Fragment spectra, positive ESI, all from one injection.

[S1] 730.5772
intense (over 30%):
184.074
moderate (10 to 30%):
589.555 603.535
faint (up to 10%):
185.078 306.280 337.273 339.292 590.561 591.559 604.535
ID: The ion is C41H81NO7P+. Likely class: Glycerophospholipids. RT = 481 s.
Peak assignments: 337.273 C21H37O3+; 589.555 C39H73O3+ (C2H8NO4P lost); 603.535 C39H71O4+ (C2H10NO3P lost)

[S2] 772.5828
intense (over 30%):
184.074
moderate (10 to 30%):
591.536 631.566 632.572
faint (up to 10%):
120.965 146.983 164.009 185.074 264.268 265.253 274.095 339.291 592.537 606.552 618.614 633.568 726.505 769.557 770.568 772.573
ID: The ion is C43H83NO8P+. Likely class: Glycerophospholipids. RT = 484 s.
Peak assignments: 264.268 C18H34N+; 591.536 C38H71O4+ (C5H12NO4P lost); 631.566 C41H75O4+ (C2H8NO4P lost); 632.572 C37H79NO4P+ (C6H4O4 lost)

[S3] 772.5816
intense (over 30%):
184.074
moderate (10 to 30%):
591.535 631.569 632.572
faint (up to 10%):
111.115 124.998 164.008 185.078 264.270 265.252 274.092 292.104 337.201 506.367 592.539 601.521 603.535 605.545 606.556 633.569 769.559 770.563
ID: The ion is C43H83NO8P+. Likely class: Glycerophospholipids. RT = 485 s.
Peak assignments: 264.270 C18H34N+; 591.535 C38H71O4+ (C5H12NO4P lost); 631.569 C41H75O4+ (C2H8NO4P lost)

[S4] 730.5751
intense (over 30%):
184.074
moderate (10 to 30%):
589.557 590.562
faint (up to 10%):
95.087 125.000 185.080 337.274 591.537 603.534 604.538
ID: The ion is C41H81NO7P+. Likely class: Glycerophospholipids. RT = 486 s.
Peak assignments: 337.274 C21H37O3+; 589.557 C39H73O3+ (C2H8NO4P lost); 590.562 C35H77NO3P+ (C6H4O4 lost); 603.534 C39H71O4+ (C2H10NO3P lost)

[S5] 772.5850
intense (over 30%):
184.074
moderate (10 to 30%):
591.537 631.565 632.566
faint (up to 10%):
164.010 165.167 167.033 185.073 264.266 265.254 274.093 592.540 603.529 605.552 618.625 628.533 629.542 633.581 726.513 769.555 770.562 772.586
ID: The ion is C43H83NO8P+. Likely class: Glycerophospholipids. RT = 487 s.
Peak assignments: 164.010 C4H7NO4P+; 631.565 C41H75O4+ (C2H8NO4P lost); 772.586 precursor

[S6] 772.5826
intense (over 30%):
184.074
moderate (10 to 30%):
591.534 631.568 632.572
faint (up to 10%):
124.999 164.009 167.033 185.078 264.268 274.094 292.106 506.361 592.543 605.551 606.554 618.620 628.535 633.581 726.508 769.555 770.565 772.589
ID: The ion is C43H83NO8P+. Likely class: Glycerophospholipids. RT = 488 s.
Peak assignments: 264.268 C18H34N+; 591.534 C38H71O4+ (C5H12NO4P lost); 631.568 C41H75O4+ (C2H8NO4P lost); 632.572 C37H79NO4P+ (C6H4O4 lost); 772.589 precursor

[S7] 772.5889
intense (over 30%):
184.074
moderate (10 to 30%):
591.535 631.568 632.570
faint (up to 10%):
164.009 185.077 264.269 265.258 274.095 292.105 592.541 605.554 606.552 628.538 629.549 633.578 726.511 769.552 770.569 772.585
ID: The ion is C43H83NO8P+. Likely class: Glycerophospholipids. RT = 496 s.
Peak assignments: 264.269 C18H34N+; 591.535 C38H71O4+ (C5H12NO4P lost); 631.568 C41H75O4+ (C2H8NO4P lost); 772.585 precursor

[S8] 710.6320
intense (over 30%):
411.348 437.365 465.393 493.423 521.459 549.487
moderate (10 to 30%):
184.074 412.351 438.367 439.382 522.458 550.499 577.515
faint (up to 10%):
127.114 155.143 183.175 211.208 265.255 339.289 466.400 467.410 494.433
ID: triacylglycerol; TG 40:1; C43H80O6; [M+NH4]+. RT = 503 s.
Peak assignments: 155.143 C10H19O+; 183.175 C12H23O+; 339.289 C21H39O3+; 411.348 C25H47O4+; 437.365 C27H49O4+; 465.393 C29H53O4+; 467.410 C29H55O4+; 493.423 C31H57O4+; 549.487 C35H65O4+ (C8H19NO2 lost)

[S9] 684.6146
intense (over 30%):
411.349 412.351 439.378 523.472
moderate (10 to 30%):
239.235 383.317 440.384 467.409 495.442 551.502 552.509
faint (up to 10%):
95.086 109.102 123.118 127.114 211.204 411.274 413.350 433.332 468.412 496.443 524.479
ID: triacylglycerol; TG 38:0; C41H78O6; [M+NH4]+. RT = 504 s.
Peak assignments: 95.086 C7H11+; 109.102 C8H13+; 383.317 C23H43O4+; 411.349 C25H47O4+; 439.378 C27H51O4+; 467.409 C29H55O4+; 495.442 C31H59O4+ (C10H23NO2 lost); 523.472 C33H63O4+ (C8H19NO2 lost); 551.502 C35H67O4+ (C6H15NO2 lost)

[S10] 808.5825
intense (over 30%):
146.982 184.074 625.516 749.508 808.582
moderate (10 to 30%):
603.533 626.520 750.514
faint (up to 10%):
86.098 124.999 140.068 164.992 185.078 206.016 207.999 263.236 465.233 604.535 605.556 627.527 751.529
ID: The ion is C44H84NNaO8P+. Likely class: Glycerophospholipids. Another ion of the same compound would help confirm this. RT = 504 s.
Peak assignments: 140.068 C5H11NNaO2+; 146.982 C2H5NaO4P+; 164.992 C2H7NaO5P+; 207.999 C3H8NNaO6P+; 749.508 C41H75NaO8P+ (C3H9N lost); 750.514 C41H76NaO8P+•; 808.582 precursor

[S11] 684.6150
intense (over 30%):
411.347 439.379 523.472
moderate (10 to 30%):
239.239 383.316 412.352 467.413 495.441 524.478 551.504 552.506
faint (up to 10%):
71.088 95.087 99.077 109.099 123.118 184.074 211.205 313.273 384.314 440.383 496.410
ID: triacylglycerol; TG 38:0; C41H78O6; [M+NH4]+. RT = 506 s.
Peak assignments: 383.316 C23H43O4+; 411.347 C25H47O4+; 439.379 C27H51O4+; 495.441 C31H59O4+ (C10H23NO2 lost); 523.472 C33H63O4+ (C8H19NO2 lost); 551.504 C35H67O4+ (C6H15NO2 lost)

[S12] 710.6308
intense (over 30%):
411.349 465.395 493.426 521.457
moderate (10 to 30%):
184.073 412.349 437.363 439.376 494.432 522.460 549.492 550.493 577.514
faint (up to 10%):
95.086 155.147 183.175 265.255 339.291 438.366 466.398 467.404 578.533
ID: Level 3: TG 40:1 | C43H80O6 | [M+NH4]+. RT = 507 s.
Peak assignments: 95.086 C7H11+; 339.291 C21H39O3+; 411.349 C25H47O4+; 437.363 C27H49O4+; 439.376 C27H51O4+; 465.395 C29H53O4+; 493.426 C31H57O4+; 521.457 C33H61O4+ (C10H23NO2 lost)

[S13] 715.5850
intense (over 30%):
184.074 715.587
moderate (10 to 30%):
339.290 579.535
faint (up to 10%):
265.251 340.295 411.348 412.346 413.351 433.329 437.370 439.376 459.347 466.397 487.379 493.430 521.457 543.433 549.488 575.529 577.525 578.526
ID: Unassigned. RT = 533 s

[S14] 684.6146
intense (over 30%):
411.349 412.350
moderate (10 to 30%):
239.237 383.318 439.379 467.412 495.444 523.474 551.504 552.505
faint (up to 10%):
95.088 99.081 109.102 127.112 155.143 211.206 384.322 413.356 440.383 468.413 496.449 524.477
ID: [M+NH4]+ of TG 38:0, C41H78O6 (rule-based lipid annotation). Sum composition; the individual chains are not resolved. RT = 539 s.
Peak assignments: 99.081 C6H11O+; 127.112 C8H15O+; 211.206 C14H27O+; 239.237 C16H31O+; 411.349 C25H47O4+; 439.379 C27H51O4+; 523.474 C33H63O4+ (C8H19NO2 lost); 551.504 C35H67O4+ (C6H15NO2 lost)

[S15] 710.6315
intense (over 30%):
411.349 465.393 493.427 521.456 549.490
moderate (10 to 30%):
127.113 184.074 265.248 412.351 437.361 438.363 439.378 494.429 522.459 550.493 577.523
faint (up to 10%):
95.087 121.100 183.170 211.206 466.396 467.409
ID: [M+NH4]+ of TG 40:1, C43H80O6 (rule-based lipid annotation). RT = 539 s.
Peak assignments: 127.113 C8H15O+; 211.206 C14H27O+; 411.349 C25H47O4+; 437.361 C27H49O4+; 439.378 C27H51O4+; 465.393 C29H53O4+; 467.409 C29H55O4+; 493.427 C31H57O4+; 521.456 C33H61O4+ (C10H23NO2 lost); 549.490 C35H65O4+ (C8H19NO2 lost); 577.523 C40H67NO+•

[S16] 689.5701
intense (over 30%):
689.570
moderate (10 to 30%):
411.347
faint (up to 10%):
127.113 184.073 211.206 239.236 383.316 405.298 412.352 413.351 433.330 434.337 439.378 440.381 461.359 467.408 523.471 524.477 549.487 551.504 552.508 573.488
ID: C41H78NaO6+; most likely C41H78O6 as [M+Na]+. No structure assigned. Likely class: Glycerolipids. RT = 555 s.
Peak assignments: 211.206 C14H27O+; 239.236 C16H31O+; 383.316 C23H43O4+; 405.298 C23H42NaO4+; 411.347 C25H47O4+; 433.330 C25H46NaO4+; 461.359 C27H50NaO4+; 551.504 C35H67O4+ (C6H11NaO2 lost); 689.570 precursor

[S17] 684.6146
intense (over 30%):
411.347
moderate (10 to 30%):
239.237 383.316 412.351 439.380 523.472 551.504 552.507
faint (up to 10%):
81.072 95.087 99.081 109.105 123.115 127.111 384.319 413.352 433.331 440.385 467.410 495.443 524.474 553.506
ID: Level 3: TG 38:0 | C41H78O6 | [M+NH4]+. RT = 570 s.
Peak assignments: 99.081 C6H11O+; 239.237 C16H31O+; 383.316 C23H43O4+; 411.347 C25H47O4+; 439.380 C27H51O4+; 467.410 C29H55O4+; 495.443 C31H59O4+ (C10H23NO2 lost); 523.472 C33H63O4+ (C8H19NO2 lost); 551.504 C35H67O4+ (C6H15NO2 lost)

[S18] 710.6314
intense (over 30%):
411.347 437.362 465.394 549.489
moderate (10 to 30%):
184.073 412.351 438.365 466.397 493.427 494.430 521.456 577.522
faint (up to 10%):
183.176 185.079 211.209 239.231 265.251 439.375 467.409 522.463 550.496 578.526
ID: The ion is C43H84NO6+. Likely class: Glycerolipids. RT = 570 s.
Peak assignments: 265.251 C18H33O+; 411.347 C25H47O4+; 437.362 C27H49O4+; 465.394 C29H53O4+; 467.409 C29H55O4+; 493.427 C31H57O4+; 521.456 C33H61O4+ (C10H23NO2 lost); 549.489 C35H65O4+ (C8H19NO2 lost); 577.522 C40H67NO+•

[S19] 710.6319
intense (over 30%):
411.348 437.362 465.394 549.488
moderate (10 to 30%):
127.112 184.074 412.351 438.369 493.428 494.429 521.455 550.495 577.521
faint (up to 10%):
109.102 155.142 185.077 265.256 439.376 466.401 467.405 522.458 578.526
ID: Lipid: TG 40:1 (C43H80O6, [M+NH4]+). RT = 572 s.
Peak assignments: 109.102 C8H13+; 127.112 C8H15O+; 155.142 C10H19O+; 411.348 C25H47O4+; 437.362 C27H49O4+; 439.376 C27H51O4+; 465.394 C29H53O4+; 521.455 C33H61O4+ (C10H23NO2 lost); 549.488 C35H65O4+ (C8H19NO2 lost); 577.521 C37H69O4+ (C6H15NO2 lost)

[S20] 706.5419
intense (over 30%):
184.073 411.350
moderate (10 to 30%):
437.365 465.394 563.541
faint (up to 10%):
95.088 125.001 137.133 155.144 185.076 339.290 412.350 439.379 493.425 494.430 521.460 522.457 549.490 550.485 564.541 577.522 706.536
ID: Fragments are those of a phosphatidylcholine. Mass fits PC 30:0, C38H76NO8P, as [M+H]+. RT = 574 s.
Peak assignments: 437.365 C27H49O4+; 439.379 C27H51O4+; 465.394 C29H53O4+; 493.425 C31H57O4+; 549.490 C35H65O4+ (C3H12NO4P lost); 563.541 C37H71O3+ (CH6NO5P lost); 577.522 C37H69O4+ (CH8NO4P lost); 706.536 precursor

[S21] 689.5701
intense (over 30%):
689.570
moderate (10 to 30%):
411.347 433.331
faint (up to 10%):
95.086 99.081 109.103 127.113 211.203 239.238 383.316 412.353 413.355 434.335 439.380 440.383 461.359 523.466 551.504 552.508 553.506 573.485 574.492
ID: C41H78NaO6+; most likely C41H78O6 as [M+Na]+. No structure assigned. Likely class: Glycerolipids. RT = 589 s.
Peak assignments: 95.086 C7H11+; 99.081 C6H11O+; 239.238 C16H31O+; 383.316 C23H43O4+; 411.347 C25H47O4+; 439.380 C27H51O4+; 461.359 C27H50NaO4+; 551.504 C35H67O4+ (C6H11NaO2 lost); 573.485 C35H66NaO4+ (C6H12O2 lost); 689.570 precursor

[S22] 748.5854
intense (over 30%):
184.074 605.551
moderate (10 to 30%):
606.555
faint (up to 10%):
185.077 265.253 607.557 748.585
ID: phosphatidylcholine; PC 33:0; C41H82NO8P; [M+H]+. Sum composition; the individual chains are not resolved. RT = 597 s.
Peak assignments: 605.551 C39H73O4+ (C2H10NO4P lost); 748.585 precursor

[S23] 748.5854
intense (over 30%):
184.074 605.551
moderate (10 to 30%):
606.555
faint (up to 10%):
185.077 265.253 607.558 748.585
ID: phosphatidylcholine; PC 33:0; C41H82NO8P; [M+H]+. RT = 599 s.
Peak assignments: 605.551 C39H73O4+ (C2H10NO4P lost); 748.585 precursor

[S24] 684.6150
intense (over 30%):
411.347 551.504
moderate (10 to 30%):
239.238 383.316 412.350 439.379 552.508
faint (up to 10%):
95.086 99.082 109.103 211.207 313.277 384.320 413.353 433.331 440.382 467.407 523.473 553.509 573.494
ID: Level 3: TG 38:0 | C41H78O6 | [M+NH4]+. RT = 602 s.
Peak assignments: 383.316 C23H43O4+; 411.347 C25H47O4+; 439.379 C27H51O4+; 523.473 C33H63O4+ (C8H19NO2 lost); 551.504 C35H67O4+ (C6H15NO2 lost)

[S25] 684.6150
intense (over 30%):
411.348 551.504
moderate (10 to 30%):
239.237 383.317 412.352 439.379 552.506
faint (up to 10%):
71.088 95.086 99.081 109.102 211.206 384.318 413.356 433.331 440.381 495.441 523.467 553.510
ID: [M+NH4]+ of TG 38:0, C41H78O6 (rule-based lipid annotation). RT = 603 s.
Peak assignments: 95.086 C7H11+; 99.081 C6H11O+; 239.237 C16H31O+; 383.317 C23H43O4+; 411.348 C25H47O4+; 439.379 C27H51O4+; 551.504 C35H67O4+ (C6H15NO2 lost)

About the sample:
Acquired on: maXis
Study design: Untargeted LC-MS/MS metabolomics of non-fermented liquid foods and beverages such as sauces, juices, milks and sodas, from the Global FoodOmics project. Samples are ethanol extracts of diverse food items, with blanks and a standard mix as controls.
Method: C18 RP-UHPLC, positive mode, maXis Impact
Run type: blank
Data set: GFOP - Food - Plate8 normalLQ
Tags: Global FoodOmics, GFOP, food, beverage, liquid, metabolome
Repository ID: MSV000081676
